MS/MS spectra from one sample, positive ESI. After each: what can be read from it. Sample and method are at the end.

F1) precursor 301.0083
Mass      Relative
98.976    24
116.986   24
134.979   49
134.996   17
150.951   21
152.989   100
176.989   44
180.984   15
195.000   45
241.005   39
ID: Not annotated. It comes off at 1.7 min.

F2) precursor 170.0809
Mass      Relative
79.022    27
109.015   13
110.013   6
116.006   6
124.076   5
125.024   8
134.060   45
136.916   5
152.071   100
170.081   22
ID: C8H12NO3+; most likely C8H11NO3 as [M+H]+. No structure assigned. Confidence 0.91. It comes off at 1.7 min.
Peak formulas, by exact mass: 109.015: C5H3NO2+•; 124.076: C7H10NO+ (loss of CH2O2); 125.024: C6H5O3+ (loss of C2H7N); 134.060: C8H8NO+ (loss of 2 H2O); 152.071: C8H10NO2+ (loss of H2O); 170.081: C8H12NO3+ precursor
Possible structures for C8H11NO3 [M+H]+ (probability): pyridoxine, Cc1ncc(CO)c(CO)c1O, p=0.34; 1-[3,4-bis(hydroxymethyl)-1H-pyrrol-2-yl]ethanone, CC(=O)c1[nH]cc(CO)c1CO, p=0.05; other, p=0.61

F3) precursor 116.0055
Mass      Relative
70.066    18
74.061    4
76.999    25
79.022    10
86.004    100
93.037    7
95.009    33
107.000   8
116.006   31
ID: Unassigned. It comes off at 1.8 min.

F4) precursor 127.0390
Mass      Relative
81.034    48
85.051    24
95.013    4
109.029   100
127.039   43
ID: The ion is C6H7O3+. Confidence 1.00. It comes off at 1.9 min.
Peak formulas, by exact mass: 81.034: C5H5O+ (loss of CH2O2); 95.013: C5H3O2+ (loss of CH4O); 109.029: C6H5O2+ (loss of H2O); 127.039: C6H7O3+ precursor

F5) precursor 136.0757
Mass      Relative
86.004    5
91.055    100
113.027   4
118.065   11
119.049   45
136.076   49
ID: The ion is C8H10NO+. Confidence 1.00. It comes off at 2.0 min.
Peak formulas, by exact mass: 91.055: C7H7+ (loss of CH3NO); 118.065: C8H8N+ (loss of H2O); 119.049: C8H7O+ (loss of NH3); 136.076: C8H10NO+ precursor

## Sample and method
Source given for the study: Streptomyces
Instrument: Q Exactive
Study design: Streptomyces species, including clavulanic acid producers, were grown on solid media and extracted with methanol (M) or PBS. Extracts were compared by untargeted LC-MS/MS to link metabolites to biosynthetic gene clusters. Runs include overexpression and knockout strains versus wild type, several media, environmental samples, media controls and blanks.
Extract: methanol
Genotype: wild type
Data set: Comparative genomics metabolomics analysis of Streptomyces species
